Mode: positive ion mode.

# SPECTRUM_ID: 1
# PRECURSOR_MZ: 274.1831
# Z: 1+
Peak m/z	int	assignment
57.071	210	C4H9+
67.055	180	C5H7+
69.071	352	C5H9+
72.082	187	C4H10N+
76.022	235	C2H6NS+
81.070	444	C6H9+
83.086	300	C6H11+
86.097	688	C5H12N+
87.027	322	C4H7S+
93.070	536	C7H9+
95.086	818	C7H11+
97.102	223	C7H13+
101.042	191	C5H9S+
107.086	201	C8H11+
109.101	384	C8H13+
114.092	250	C6H12NO+
128.107	348	C7H14NO+
130.114	302
132.102	268	C6H14NO2+
133.101	339	C10H13+
170.190	946	C11H24N+
174.058	303	C7H12NO2S+
195.138	561	C12H19O2+ (C2H9NS lost)
228.178	559	C13H26NS+ (CH2O2 lost)
255.159	221
257.156	768	C14H25O2S+ (NH3 lost)
272.130	209
274.183	1000	precursor
//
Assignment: Tentative composition C14H28NO2S+. Estimated probability 0.82. RT 127 s. CE 30.

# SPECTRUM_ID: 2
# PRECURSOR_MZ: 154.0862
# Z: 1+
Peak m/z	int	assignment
67.055	27
81.070	70	C6H9+ (C2H3NO2 lost)
84.081	649	C5H10N+ (C3H2O2 lost)
85.085	33
93.070	22
95.086	44	C7H11+ (CHNO2 lost)
109.065	22
109.101	44
111.081	30
126.091	1000	C7H12NO+ (CO lost)
127.095	83
152.071	34
154.086	117	precursor
//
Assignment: Ion formula C8H12NO2+; adduct and structure open. Estimated probability 1.00. RT 127 s. CE 30.

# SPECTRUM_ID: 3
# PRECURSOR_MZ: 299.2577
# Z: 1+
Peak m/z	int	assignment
55.055	144	C4H7+
57.071	842	C4H9+
67.055	288	C5H7+
69.071	552	C5H9+
71.086	768	C5H11+
81.070	697	C6H9+
83.086	603	C6H11+
95.086	570	C7H11+
97.102	574	C7H13+
107.086	226	C8H11+
109.101	474	C8H13+
111.117	325	C8H15+
119.086	88	C9H11+
121.101	218	C9H13+
123.117	506	C9H15+
133.101	253	C10H13+
135.117	154	C10H15+
137.132	137	C10H17+
141.127	1000	C9H17O+
142.131	93
147.117	172	C11H15+
149.132	87	C11H17+
161.132	128	C12H17+
211.148	93
245.226	176	C18H29+ (3 H2O lost)
253.195	272
253.252	150	C17H33O+ (CH2O2 lost)
299.258	111	precursor
//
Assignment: Ion formula C18H35O3+; adduct and structure open. Likely class: Fatty Acyls. Estimated probability 1.00. RT 123 s. CE 30.

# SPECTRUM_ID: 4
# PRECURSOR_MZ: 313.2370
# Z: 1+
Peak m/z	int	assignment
57.034	268	C3H5O+
57.071	1000	C4H9+
67.055	307	C5H7+
69.071	381	C5H9+
71.086	821	C5H11+
72.072	190
76.103	245
81.070	550	C6H9+
83.086	455	C6H11+
85.102	548	C6H13+
87.091	251
93.070	203	C7H9+
95.086	740	C7H11+
97.102	363	C7H13+
99.081	246	C6H11O+
102.109	236
105.101	271
107.086	233	C8H11+
109.101	574	C8H13+
121.101	267	C9H13+
123.117	298	C9H15+
135.117	268	C10H15+
141.127	279	C9H17O+
187.111	356
225.043	205
277.216	288	C18H29O2+ (2 H2O lost)
279.231	193
295.226	247	C18H31O3+ (H2O lost)
//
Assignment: Ion formula C18H33O4+; adduct and structure open. Estimated probability 0.95. RT 122 s. CE 30.

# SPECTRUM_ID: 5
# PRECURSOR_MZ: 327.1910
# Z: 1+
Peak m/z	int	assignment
57.071	37
59.077	21
60.081	33
61.084	25
69.071	33
70.066	149	C4H8N+
71.086	26
72.082	32
75.100	24
81.070	31
83.086	25
86.097	197	C5H12N+
95.086	38
97.102	26
109.101	34
116.071	1000	C5H10NO2+
117.074	55
123.117	27
184.133	131	C10H18NO2+
//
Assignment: Likely formula C16H26N2O5 ([M+H]+, ion C16H27N2O5+). Likely class: Carboxylic acids and derivatives. Estimated probability 0.95. RT 120 s. CE 30.

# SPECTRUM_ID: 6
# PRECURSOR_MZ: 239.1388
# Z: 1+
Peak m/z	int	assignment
56.050	107	C3H6N+
57.071	30
81.070	22
84.081	38
89.060	26
121.101	22
123.081	35
164.107	33
165.139	41	C10H17N2+ (C2H2O3 lost)
166.123	43	C10H16NO+ (C2H3NO2 lost)
170.129	25
171.113	34
176.107	89	C11H14NO+ (CH5NO2 lost)
179.106	25
193.133	1000	C11H17N2O+ (CH2O2 lost)
194.117	34
194.137	131
212.128	164	C11H18NO3+ (HCN lost)
221.128	191	C12H17N2O2+ (H2O lost)
222.132	27
239.139	774	precursor
//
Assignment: Ion formula C12H19N2O3+; adduct and structure open. Estimated probability 0.98. RT 111 s. CE 30.

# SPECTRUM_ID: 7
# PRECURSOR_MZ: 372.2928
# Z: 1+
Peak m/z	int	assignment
55.055	84	C4H7+
57.071	162	C4H9+
67.055	133	C5H7+
69.071	268	C5H9+
71.086	132	C5H11+
76.022	172	C2H6NS+
81.070	345	C6H9+
83.086	391	C6H11+
85.102	113	C6H13+
86.097	90	C5H12N+
87.027	178	C4H7S+
88.040	81	C3H6NO2+
95.086	456	C7H11+
97.102	263	C7H13+
101.042	118	C5H9S+
109.101	333	C8H13+
111.117	177	C8H15+
115.058	108	C6H11S+
123.117	210	C9H15+
266.284	81	C18H36N+
268.299	648	C18H38N+
269.303	154
283.245	155	C18H35S+ (C3H7NO2 lost)
326.287	319	C20H40NS+ (CH2O2 lost)
327.290	91
355.264	335
370.277	111
372.292	1000	precursor
//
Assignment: Likely formula C21H41NO2S ([M+H]+, ion C21H42NO2S+). Likely class: Carboxylic acids and derivatives. Estimated probability 0.89. RT 113 s. CE 30.
Chance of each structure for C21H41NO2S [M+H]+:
CCCCCCCCCCCCCCCCCC1NC(C(=O)O)CS1 (in silico): 0.20
not listed: 0.80

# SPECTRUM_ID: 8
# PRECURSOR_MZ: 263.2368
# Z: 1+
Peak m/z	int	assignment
57.071	476	C4H9+
67.055	387	C5H7+
69.071	365	C5H9+
71.086	261	C5H11+
81.070	981	C6H9+
83.086	341	C6H11+
89.115	194
95.086	1000	C7H11+
97.102	287	C7H13+
107.086	248	C8H11+
109.101	568	C8H13+
119.086	180	C9H11+
121.101	395	C9H13+
123.117	406	C9H15+
133.101	292	C10H13+
135.117	319	C10H15+
147.117	243	C11H15+
149.023	375
149.132	247	C11H17+
156.174	529
157.178	341
163.148	183	C12H19+
216.158	199
244.144	295
245.136	293
245.226	813	C18H29+ (H2O lost)
261.171	296
263.236	973	precursor
//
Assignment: Ion formula C18H31O+; adduct and structure open. Estimated probability 1.00. RT 116 s. CE 30.

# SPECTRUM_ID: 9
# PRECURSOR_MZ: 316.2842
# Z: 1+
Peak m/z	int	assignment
55.055	194	C4H7+
57.071	746	C4H9+
67.055	358	C5H7+
69.071	668	C5H9+
71.086	592	C5H11+
81.070	815	C6H9+
83.086	784	C6H11+
85.102	264	C6H13+
95.086	1000	C7H11+
97.102	766	C7H13+
107.086	258	C8H11+
109.101	709	C8H13+
111.117	425	C8H15+
121.101	281	C9H13+
123.117	509	C9H15+
133.101	235	C10H13+
137.132	198	C10H17+
141.127	678	C9H17O+
187.112	463
212.237	586	C14H30N+
223.063	266
225.043	347
245.226	268	C18H29+ (H9NO3 lost)
253.195	211
253.252	198	C17H33O+ (CH5NO2 lost)
270.224	278
299.202	311
299.257	237	C18H35O3+ (NH3 lost)
//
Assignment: Ion formula C18H38NO3+; adduct and structure open. Estimated probability 1.00. RT 124 s. CE 30.

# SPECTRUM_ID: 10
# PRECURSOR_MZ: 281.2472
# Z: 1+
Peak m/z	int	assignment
55.055	195	C4H7+
57.071	1000	C4H9+
67.055	439	C5H7+
69.071	501	C5H9+
71.086	1000	C5H11+
73.065	66	C4H9O+
79.055	114	C6H7+
81.070	807	C6H9+
83.086	453	C6H11+
85.065	66	C5H9O+
85.102	80	C6H13+
93.070	81	C7H9+
95.086	563	C7H11+
97.102	411	C7H13+
107.086	241	C8H11+
109.101	387	C8H13+
111.117	143	C8H15+
119.086	99	C9H11+
121.101	137	C9H13+
123.117	378	C9H15+
133.101	142	C10H13+
135.117	98	C10H15+
137.132	80	C10H17+
141.127	493	C9H17O+
147.117	91	C11H15+
149.132	70	C11H17+
161.132	78
245.226	73	C18H29+ (2 H2O lost)
//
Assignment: Ion formula C18H33O2+; adduct and structure open. Likely class: Fatty Acyls. Estimated probability 1.00. RT 117 s. CE 30.

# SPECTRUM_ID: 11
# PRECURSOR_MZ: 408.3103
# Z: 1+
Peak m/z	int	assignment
57.071	49	C4H9+
69.071	46	C5H9+
70.066	657
81.070	72	C6H9+
95.086	89	C7H11+
107.086	49	C8H11+
109.101	83	C8H13+
116.071	71
121.101	63	C9H13+
123.117	57	C9H15+
135.117	53	C10H15+
147.117	47	C11H15+
165.091	56	C10H13O2+
213.123	336
213.163	55	C16H21+
309.257	81	C23H33+ (CH9NO4 lost)
319.242	77	C24H31+ (H11NO4 lost)
325.252	63	C23H33O+ (CH9NO3 lost)
326.255	45
337.252	494	C24H33O+ (H9NO3 lost)
338.255	154
353.247	39
355.262	1000	C24H35O2+ (2 H2O + NH3 lost)
356.266	313
371.257	65
372.261	41
373.273	231	C24H37O3+ (H2O + NH3 lost)
374.276	73
//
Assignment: Ion formula C24H42NO4+; adduct and structure open. Likely class: Steroids and steroid derivatives. Estimated probability 1.00. RT 122 s. CE 30.

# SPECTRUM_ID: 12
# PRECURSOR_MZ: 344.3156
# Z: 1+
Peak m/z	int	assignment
55.055	165	C4H7+
57.071	459	C4H9+
67.055	303	C5H7+
69.071	612	C5H9+
71.086	320	C5H11+
76.022	288
76.040	419	C2H6NO2+
81.070	633	C6H9+
83.086	732	C6H11+
85.102	171	C6H13+
87.027	341
95.086	747	C7H11+
97.102	580	C7H13+
101.042	228
109.101	492	C8H13+
111.117	296	C8H15+
121.101	160	C9H13+
123.117	577	C9H15+
135.117	124	C10H15+
137.132	124	C10H17+
143.094	526
202.107	521
240.268	1000	C16H34N+
241.272	191
255.214	268
298.256	641
299.259	146
327.234	328
//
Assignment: Ion formula C20H42NO3+; adduct and structure open. Estimated probability 0.97. RT 114 s. CE 30.

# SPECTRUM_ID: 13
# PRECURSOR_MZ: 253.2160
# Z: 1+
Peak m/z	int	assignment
55.055	178	C4H7+
57.071	716	C4H9+
67.055	284	C5H7+
69.071	446	C5H9+
71.050	72	C4H7O+
71.086	494	C5H11+
79.055	86	C6H7+
81.070	607	C6H9+
83.086	331	C6H11+
85.065	94	C5H9O+
85.102	1000	C6H13+
93.070	79	C7H9+
95.086	653	C7H11+
97.102	353	C7H13+
99.081	85	C6H11O+
107.086	214	C8H11+
109.101	412	C8H13+
111.117	126	C8H15+
113.096	925	C7H13O+
119.086	81	C9H11+
121.101	119	C9H13+
123.117	325	C9H15+
133.101	127	C10H13+
135.117	102	C10H15+
137.132	85	C10H17+
141.127	397	C9H17O+
147.117	78
251.204	77
//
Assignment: Ion formula C16H29O2+; adduct and structure open. Likely class: Fatty Acyls. Estimated probability 1.00. RT 118 s. CE 30.

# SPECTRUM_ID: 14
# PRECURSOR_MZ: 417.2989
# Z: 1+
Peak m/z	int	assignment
57.071	93	C4H9+
69.071	119	C5H9+
71.086	96	C5H11+
73.047	134
81.070	159	C6H9+
83.086	112	C6H11+
91.058	435
95.086	204	C7H11+
97.102	98	C7H13+
106.050	104
107.086	83	C8H11+
109.101	150	C8H13+
121.101	95	C9H13+
123.117	359	C9H15+
137.060	205	C8H9O2+
145.061	232
149.096	199	C10H13O+
151.075	446	C9H11O2+
165.091	1000	C10H13O2+
177.091	132	C11H13O2+
191.106	158	C12H15O2+
202.107	345
205.122	126	C13H17O2+
216.123	550
230.121	88
344.976	74
345.976	172
346.973	150
//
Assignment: Likely formula C26H40O4 ([M+H]+, ion C26H41O4+). Estimated probability 0.92. RT 120 s. CE 30.

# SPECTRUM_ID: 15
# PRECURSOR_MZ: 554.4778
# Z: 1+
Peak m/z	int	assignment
55.055	53	C4H7+
57.071	138	C4H9+
67.055	90	C5H7+
69.071	140	C5H9+
71.086	127	C5H11+
76.040	1000	C2H6NO2+
81.070	244	C6H9+
83.086	194	C6H11+
85.102	59	C6H13+
93.070	71	C7H9+
95.086	301	C7H11+
97.102	193	C7H13+
107.086	96	C8H11+
109.101	200	C8H13+
111.117	99	C8H15+
121.101	196	C9H13+
123.117	171	C9H15+
126.022	52
135.117	151	C10H15+
137.132	81	C10H17+
149.132	119	C11H17+
151.075	102	C9H11O2+
163.148	73	C12H19+
197.081	749	C10H13O4+
219.210	116	C16H27+
237.112	60	C13H17O4+
237.221	165	C16H29O+
312.253	211	C18H34NO3+
//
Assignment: Ion formula C33H64NO5+; adduct and structure open. Likely class: Carboxylic acids and derivatives. Estimated probability 1.00. RT 114 s. CE 30.

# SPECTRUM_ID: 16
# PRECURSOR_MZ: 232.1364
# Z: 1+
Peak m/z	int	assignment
55.019	69	C3H3O+
55.055	60	C4H7+
58.996	59	C2H3S+
67.055	233	C5H7+
69.071	340	C5H9+
76.022	153	C2H6NS+
81.070	52	C6H9+
83.086	62	C6H11+
86.097	48	C5H12N+
86.990	127	C3H3OS+
87.027	358	C4H7S+
88.040	51	C3H6NO2+
95.086	48	C7H11+
101.042	147	C5H9S+
105.001	112	C3H5O2S+
109.101	372	C8H13+
111.117	48	C8H15+
116.053	48	C5H10NS+
121.101	50	C9H13+
128.143	1000	C8H18N+
129.147	83
135.117	46	C10H15+ (CH7NO2S lost)
143.089	129	C8H15S+ (C3H7NO2 lost)
186.131	467	C10H20NS+ (CH2O2 lost)
187.135	58
215.110	872	C11H19O2S+ (NH3 lost)
216.113	130
232.136	764	precursor
//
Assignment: Likely formula C11H21NO2S ([M+H]+, ion C11H22NO2S+). Likely class: Carboxylic acids and derivatives. Estimated probability 0.97. RT 120 s. CE 30.
Chance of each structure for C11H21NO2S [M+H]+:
2-heptyl-1,3-thiazolidine-4-carboxylic acid, CCCCCCCC1NC(C(=O)O)CS1: 0.48
not listed: 0.52

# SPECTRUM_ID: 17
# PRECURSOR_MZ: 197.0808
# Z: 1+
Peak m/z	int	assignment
57.071	38	C4H9+
67.055	43	C5H7+
69.071	44	C5H9+
81.070	107	C6H9+
83.086	49	C6H11+
93.070	48	C7H9+
95.086	149	C7H11+
97.065	27	C6H9O+
97.102	30	C7H13+ (C3O4 lost)
107.086	31	C8H11+ (C2H2O4 lost)
109.065	44	C7H9O+ (C3H4O3 lost)
109.101	51	C8H13+ (C2O4 lost)
119.086	26	C9H11+ (CH2O4 lost)
121.101	53
123.081	122	C8H11O+ (C2H2O3 lost)
133.101	40
135.117	46
137.059	64	C8H9O2+ (C2H4O2 lost)
137.096	29
137.132	32
151.075	234	C9H11O2+ (CH2O2 lost)
152.107	34
154.062	142	C8H10O3+•
161.132	78
169.086	222	C9H13O3+ (CO lost)
179.143	62
182.057	131	C9H10O4+•
197.081	1000	precursor
//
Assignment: Ion formula C10H13O4+; adduct and structure open. Estimated probability 1.00. RT 119 s. CE 30.

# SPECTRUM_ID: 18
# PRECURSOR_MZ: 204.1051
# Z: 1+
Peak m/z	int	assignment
55.055	27
57.071	33
58.996	27
71.050	54	C4H7O+
72.082	41	C4H10N+
73.057	95
74.060	25
75.063	26
76.022	25
81.070	90	C6H9+
83.086	44	C6H11+
86.097	1000	C5H12N+
86.990	27
87.100	63
100.112	161	C6H14N+
101.116	33
105.001	25
115.058	109	C6H11S+ (C3H7NO2 lost)
118.086	26
132.102	575	C6H14NO2+ (C3H4S lost)
133.105	59
149.023	59
156.138	29
158.100	59	C8H16NS+ (CH2O2 lost)
158.145	58
187.079	158	C9H15O2S+ (NH3 lost)
188.082	24
204.105	133	precursor
//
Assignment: Likely formula C9H17NO2S ([M+H]+, ion C9H18NO2S+). Likely class: Carboxylic acids and derivatives. Estimated probability 0.96. RT 129 s. CE 30.

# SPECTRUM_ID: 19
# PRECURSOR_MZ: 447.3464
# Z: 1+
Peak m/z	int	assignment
57.071	101	C4H9+
69.071	49	C5H9+
71.086	51	C5H11+
81.070	55	C6H9+
83.050	37
83.086	53	C6H11+
95.086	76	C7H11+
97.102	52	C7H13+
109.101	47	C8H13+
121.101	32
123.117	46	C9H15+
126.022	31
149.096	241	C10H13O+
150.099	53
151.075	1000	C9H11O2+
152.078	102
165.091	138	C10H13O2+
167.070	54	C9H11O3+
175.112	39
177.091	83	C11H13O2+
189.127	32
191.106	350	C12H15O2+
192.110	47
205.122	125	C13H17O2+
337.023	338
393.085	292
400.333	64
428.327	50
//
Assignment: Likely formula C28H46O4 ([M+H]+, ion C28H47O4+). Likely class: Prenol lipids. Estimated probability 0.92. RT 115 s. CE 30.
Chance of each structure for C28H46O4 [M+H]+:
13'-Carboxy-gamma-tocopherol, Cc1c(O)cc2c(c1C)OC(C)(CCCC(C)CCCC(C)CCCC(C)C(=O)O)CC2: 0.31
Cc1c(O)cc(C=CC(C)CCCC(C)CCCC(C)CCCC(C)C(=O)O)c(O)c1C: 0.09
COc1cc(C)c2c(c1)CCC(C)(CCCC(C)CCCC(C)CCCC(C)C(=O)O)O2: 0.05
not listed: 0.55

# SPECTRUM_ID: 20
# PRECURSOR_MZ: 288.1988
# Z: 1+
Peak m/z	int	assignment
57.071	431	C4H9+
67.055	239	C5H7+
69.071	557	C5H9+
71.086	176	C5H11+
72.081	578	C4H10N+
76.022	288	C2H6NS+
81.070	503	C6H9+
83.086	505	C6H11+
85.102	208	C6H13+
86.097	726	C5H12N+
87.027	333	C4H7S+
91.058	360	C4H11S+
95.086	782	C7H11+
97.102	400	C7H13+
109.101	566	C8H13+
111.117	258	C8H15+
113.096	242	C7H13O+
121.101	229	C9H13+
123.117	485	C9H15+
128.107	779	C7H14NO+
132.102	237	C6H14NO2+
142.123	305	C8H16NO+
144.129	172
184.206	978	C12H26N+
242.193	494	C14H28NS+ (CH2O2 lost)
270.974	173
271.172	636	C15H27O2S+ (NH3 lost)
288.198	1000	precursor
//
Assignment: Tentative composition C15H30NO2S+. Estimated probability 0.87. RT 126 s. CE 30.
Chance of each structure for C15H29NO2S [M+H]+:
2-undecyl-1,3-thiazolidine-4-carboxylic Acid, CCCCCCCCCCCC1NC(C(=O)O)CS1: 0.14
not listed: 0.86

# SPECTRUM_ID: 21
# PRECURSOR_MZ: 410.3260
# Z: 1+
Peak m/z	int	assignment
70.066	295
81.070	46	C6H9+
95.086	46	C7H11+
109.101	49	C8H13+
135.117	69	C10H15+
149.096	51	C10H13O+
149.132	50	C11H17+
161.132	58	C12H17+
163.148	48	C12H19+
175.148	56	C13H19+
189.164	47	C14H21+
195.138	71	C12H19O2+
213.123	133
215.179	94	C16H23+
221.153	82	C14H21O2+
229.195	48
243.210	59
247.169	63
261.185	45
275.200	51
321.257	60	C24H33+ (H11NO4 lost)
337.252	66
338.255	45
339.268	104	C24H35O+ (H9NO3 lost)
355.263	135
356.266	109
357.278	1000	C24H37O2+ (2 H2O + NH3 lost)
358.281	311
//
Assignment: Ion formula C24H44NO4+; adduct and structure open. Likely class: Steroids and steroid derivatives. Estimated probability 1.00. RT 127 s. CE 30.

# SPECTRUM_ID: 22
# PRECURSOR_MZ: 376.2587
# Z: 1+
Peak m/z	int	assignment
57.071	51	C4H9+
70.066	133	C4H8N+
81.070	40	C6H9+
86.097	39	C5H12N+
89.060	28
91.058	58
95.086	37	C7H11+
107.086	29	C8H11+
109.101	33	C8H13+
116.071	154	C5H10NO2+
120.081	78	C8H10N+
121.101	31	C9H13+
135.117	33	C10H15+
136.076	29	C8H10NO+
145.101	30	C11H13+
149.096	31	C10H13O+
149.132	34	C11H17+
151.075	25	C9H11O2+
161.132	29	C12H17+
217.133	27	C13H17N2O+
229.154	150	C11H21N2O3+
292.201	26	C16H26N3O2+ (C5H8O lost)
293.185	61	C16H25N2O3+ (C5H9N lost)
302.186	71	C17H24N3O2+ (C4H10O lost)
310.260	54
357.279	74
358.281	27
376.259	1000	precursor
//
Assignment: Tentative composition C21H34N3O3+. Estimated probability 0.50. RT 126 s. CE 30.

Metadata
Organism: Mus musculus gut microbiota
Acquired on: Thermo Q Exactive Orbitrap
Run details: treatment: 13C-inulin; material: culture medium of fecal microbiota; time: 24 h; dose: 4 g/L; method: HILIC positive mode; matrix: Media
Project: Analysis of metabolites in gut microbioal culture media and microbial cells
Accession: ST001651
